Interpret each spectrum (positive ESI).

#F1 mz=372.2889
(62.0604 | 100) = C2H8NO+; (95.0854 | 26) = C7H11+; (93.0698 | 25) = C7H9+; (81.0700 | 25) = C6H9+; (67.0545 | 22) = C5H7+; (119.0855 | 20) = C9H11+; (105.0699 | 19) = C8H9+; (91.0541 | 18) = C7H7+; (79.0543 | 18) = C6H7+; (121.1012 | 18)
-> Fragments are those of a N-acylethanolamine. Mass fits NAE 22:6, C24H37NO2, as [M+H]+. It comes off at 5.5 min.

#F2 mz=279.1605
(81.0699 | 100) = C6H9+; (95.0854 | 98) = C7H11+; (99.0803 | 76) = C6H11O+; (71.0857 | 73) = C5H11+; (67.0545 | 67) = C5H7+; (147.1168 | 50) = C11H15+; (109.1011 | 38) = C8H13+; (149.0232 | 30) = C8H5O3+; (165.1272 | 28) = C11H17O+; (121.1011 | 23)
-> Ion C16H23O4+, likely [M+H]+ of C16H22O4; structure open. Confidence 0.97. It comes off at 5.4 min.

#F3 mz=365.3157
(85.0761 | 100) = C4H9N2+; (323.2687 | 13) = C19H35N2O2+; (86.0794 | 5); (324.2716 | 3); (288.2317 | 3); (89.0597 | 3); (151.0964 | 2); (75.0442 | 2); (69.0702 | 2); (81.0700 | 2)
-> Composition C22H41N2O2+; not identified further. Confidence 0.98. It comes off at 5.7 min.

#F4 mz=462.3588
(151.0753 | 100) = C9H11O2+; (191.1067 | 32) = C12H15O2+; (205.1222 | 12) = C13H17O2+; (109.1012 | 12) = C8H13+; (152.0786 | 11); (135.1169 | 11) = C10H15+; (165.0909 | 8) = C10H13O2+; (81.0699 | 8) = C6H9+; (95.0855 | 8) = C7H11+; (149.1325 | 6) = C11H17+
-> Ion C28H48NO4+, likely [M+NH4]+ of C28H44O4; structure open. Likely class: Prenol lipids. Confidence 0.98. It comes off at 5.5 min.

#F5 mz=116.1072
(70.0654 | 100) = C4H8N+; (72.0810 | 47) = C4H10N+; (100.1120 | 37); (98.0964 | 20) = C6H12N+; (75.0555 | 14); (73.0763 | 12); (116.1070 | 11) = C6H14NO+ precursor; (74.0966 | 9) = C4H12N+; (60.0448 | 9) = C2H6NO+; (77.0136 | 8)
-> Composition C6H14NO+; not identified further. Confidence 1.00. It comes off at 6.2 min.

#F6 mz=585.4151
(95.0855 | 100) = C7H11+; (89.0597 | 76); (109.1013 | 72) = C8H13+; (145.0497 | 67); (175.1484 | 53) = C13H19+; (217.1953 | 51) = C16H25+; (133.0861 | 44); (177.1640 | 41) = C13H21+; (121.1013 | 40); (423.3621 | 40) = C30H47O+
-> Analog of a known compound (CC(=O)OCC1(C)C(OC(C)=O)CCC2(C)CC3CCC4C(=CC(=O)C5C(C)(C)C(OC(C)=O)CCC45C)CC3(C)CC21); mass difference -13.9793, +H2 -O. Ion C36H57O6+, neutral C36H56O6. The formula is firmer than the structure. It comes off at 5.7 min.

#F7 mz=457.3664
(177.1637 | 100) = C13H21+; (149.1324 | 48) = C11H17+; (121.1012 | 46); (95.0854 | 43) = C7H11+; (109.1012 | 35) = C8H13+; (189.1638 | 34) = C14H21+; (203.1794 | 33) = C15H23+; (175.1481 | 32) = C13H19+; (161.1322 | 28) = C12H17+; (107.0855 | 27) = C8H11+
-> Ion C30H49O3+, likely [M+H]+ of C30H48O3; structure open. Likely class: Prenol lipids. Confidence 0.86. It comes off at 5.5 min.

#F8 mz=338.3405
(338.3409 | 100) = C22H44NO+ precursor; (83.0857 | 74) = C6H11+; (97.1013 | 70) = C7H13+; (69.0702 | 57) = C5H9+; (81.0700 | 48) = C6H9+; (57.0704 | 45) = C4H9+; (321.3145 | 41) = C22H41O+; (95.0854 | 37) = C7H11+; (111.1169 | 36) = C8H15+; (135.1167 | 35) = C10H15+
-> Tentative composition C22H44NO+. Confidence 0.80. It comes off at 6.2 min.

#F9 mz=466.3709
(89.0597 | 100); (133.0862 | 76); (239.1488 | 65) = C10H23O6+; (73.0287 | 57) = C3H5O2+; (71.0858 | 36) = C5H11+; (57.0704 | 34) = C4H9+; (70.0654 | 29); (85.1013 | 27) = C6H13+; (421.3530 | 13) = C23H49O6+; (177.1123 | 13)
-> Composition C24H52NO7+; not identified further. Likely class: Carboxylic acids and derivatives. Confidence 0.90. It comes off at 5.8 min.

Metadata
Sample origin: Mus musculus
Acquired on: Q-Exactive
Preparation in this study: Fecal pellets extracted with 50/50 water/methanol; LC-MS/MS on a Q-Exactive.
Treatment: room air control
Cage: 11
Medium: high-fat diet
Extract: 50/50 water/methanol
Setting: On counter
Latitude and longitude as deposited: 32.84 N, 117.26 W
Genotype: LDLR knockout
Material: feces
Dose: 4 weeks
Time: collection 1
Project: Mouse Fecal Metabolites
